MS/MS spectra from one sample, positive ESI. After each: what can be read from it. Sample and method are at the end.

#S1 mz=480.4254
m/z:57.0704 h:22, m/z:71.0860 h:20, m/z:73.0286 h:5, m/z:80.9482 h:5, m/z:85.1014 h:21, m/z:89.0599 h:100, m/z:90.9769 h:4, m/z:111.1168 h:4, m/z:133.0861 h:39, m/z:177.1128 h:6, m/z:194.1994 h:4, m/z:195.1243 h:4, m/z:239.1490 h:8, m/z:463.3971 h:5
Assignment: Likely formula C26H54O6 ([M+NH4]+, ion C26H58NO6+). Class: Organooxygen compounds. Confidence 0.97. RT = 1071 s.
Fragment ions: 57.0704: C4H9+ | 71.0860: C5H11+ | 73.0286: C3H5O2+ | 85.1014: C6H13+ | 239.1490: C10H23O6+
Chance of each structure for C26H54O6 [M+NH4]+: 0.48 2-[2-[2-[2-(2-hexadecoxyethoxy)ethoxy]ethoxy]ethoxy]ethanol, CCCCCCCCCCCCCCCCOCCOCCOCCOCCOCCO | 0.52 other

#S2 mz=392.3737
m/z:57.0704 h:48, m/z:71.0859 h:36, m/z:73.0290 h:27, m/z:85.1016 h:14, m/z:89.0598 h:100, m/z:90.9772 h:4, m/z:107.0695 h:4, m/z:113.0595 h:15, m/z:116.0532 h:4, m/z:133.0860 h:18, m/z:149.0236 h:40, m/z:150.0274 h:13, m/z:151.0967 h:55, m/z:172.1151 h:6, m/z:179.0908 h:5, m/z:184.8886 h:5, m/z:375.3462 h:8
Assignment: Likely formula C22H46O4 ([M+NH4]+, ion C22H50NO4+). Confidence 0.92. RT = 1078 s.
Fragment ions: 57.0704: C4H9+ | 71.0859: C5H11+ | 73.0290: C3H5O2+ | 85.1016: C6H13+ | 113.0595: C6H9O2+ | 151.0967: C6H15O4+ | 375.3462: C22H47O4+ loss of NH3
Chance of each structure for C22H46O4 [M+NH4]+: 0.52 2-[2-(2-hexadecoxyethoxy)ethoxy]ethanol, CCCCCCCCCCCCCCCCOCCOCCOCCO | 0.04 2-[2-[2-(2-hexyldecoxy)ethoxy]ethoxy]ethanol, CCCCCCCCC(CCCCCC)COCCOCCOCCO | 0.03 CC(C)CCCCCCCCCCCCCOCCOCCOCCO (in silico) | 0.41 other

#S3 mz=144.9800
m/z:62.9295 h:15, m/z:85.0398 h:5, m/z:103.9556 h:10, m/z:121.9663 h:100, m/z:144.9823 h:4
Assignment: Unassigned. RT = 1095 s

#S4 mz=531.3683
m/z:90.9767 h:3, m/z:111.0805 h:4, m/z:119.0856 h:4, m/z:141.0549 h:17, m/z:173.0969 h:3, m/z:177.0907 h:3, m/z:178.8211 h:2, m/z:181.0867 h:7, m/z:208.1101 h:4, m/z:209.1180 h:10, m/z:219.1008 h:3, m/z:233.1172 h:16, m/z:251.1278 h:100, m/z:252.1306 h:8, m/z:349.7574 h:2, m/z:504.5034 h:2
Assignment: Ion formula probably C32H51O6+. Confidence 0.63. RT = 1100 s.
Fragment ions: 111.0805: C7H11O+ | 141.0549: C7H9O3+ | 181.0867: C10H13O3+ | 209.1180: C12H17O3+ | 233.1172: C14H17O3+ | 251.1278: C14H19O4+

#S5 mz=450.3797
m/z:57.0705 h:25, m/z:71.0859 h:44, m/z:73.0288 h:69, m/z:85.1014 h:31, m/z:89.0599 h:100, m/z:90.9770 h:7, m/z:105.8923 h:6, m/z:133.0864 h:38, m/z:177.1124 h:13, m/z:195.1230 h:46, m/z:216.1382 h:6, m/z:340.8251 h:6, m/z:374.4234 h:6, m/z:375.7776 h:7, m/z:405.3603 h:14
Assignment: Likely formula C24H48O6 ([M+NH4]+, ion C24H52NO6+). Confidence 0.98. RT = 1104 s.
Fragment ions: 57.0705: C4H9+ | 71.0859: C5H11+ | 73.0288: C3H5O2+ | 85.1014: C6H13+ | 195.1230: C8H19O5+
Chance of each structure for C24H48O6 [M+NH4]+: 0.20 CCCCCCCCCCCCCCCOCCOCCOCCOCCOC=O (in silico) | 0.80 other

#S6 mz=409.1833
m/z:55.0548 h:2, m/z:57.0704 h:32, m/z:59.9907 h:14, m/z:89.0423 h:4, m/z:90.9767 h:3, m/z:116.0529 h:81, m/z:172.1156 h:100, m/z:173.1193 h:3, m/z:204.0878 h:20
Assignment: No annotation. RT = 1109 s

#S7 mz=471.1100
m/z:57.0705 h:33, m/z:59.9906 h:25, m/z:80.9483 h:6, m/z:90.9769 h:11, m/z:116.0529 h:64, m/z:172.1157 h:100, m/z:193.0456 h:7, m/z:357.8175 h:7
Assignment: No annotation. RT = 1110 s

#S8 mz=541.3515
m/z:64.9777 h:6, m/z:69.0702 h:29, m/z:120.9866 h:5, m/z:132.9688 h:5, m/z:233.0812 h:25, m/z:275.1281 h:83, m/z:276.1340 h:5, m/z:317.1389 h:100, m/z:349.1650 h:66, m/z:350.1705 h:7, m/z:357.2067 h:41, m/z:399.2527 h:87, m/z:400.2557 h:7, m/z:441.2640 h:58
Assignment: Likely formula C33H48O6 ([M+H]+, ion C33H49O6+). Confidence 0.99. RT = 1110 s.
Fragment ions: 69.0702: C5H9+ | 233.0812: C13H13O4+ | 275.1281: C16H19O4+ | 317.1389: C18H21O5+ | 349.1650: C19H25O6+ loss of C14H24 | 357.2067: C22H29O4+ loss of C11H20O2 | 399.2527: C25H35O4+ loss of C8H14O2 | 441.2640: C27H37O5+ loss of C6H12O
Chance of each structure for C33H48O6 [M+H]+: 0.10 C=C(C)C(CC=C(C)C)CC1(CC=C(C)C)C(=O)C(C(CCC)CC(=O)OC)=C(O)C2=C1OC(C)C(C)C2=O | 0.05 C=C(C)C1CC(CC2(CC=C(C)C)C(=O)C(C(CCC)CC(=O)OC)=C3OC(C)C(C)C(=O)C3=C2O)C1(C)C (in silico) | 0.85 other

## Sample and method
Acquired on: Q-Exactive plus
Preparation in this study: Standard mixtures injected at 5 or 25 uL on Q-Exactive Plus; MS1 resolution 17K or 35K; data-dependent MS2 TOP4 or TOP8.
Dose: concentration level 1
Material: NIH standard mixture
Method: MS1 resolution 35K, TOP4
Run type: standard
Project: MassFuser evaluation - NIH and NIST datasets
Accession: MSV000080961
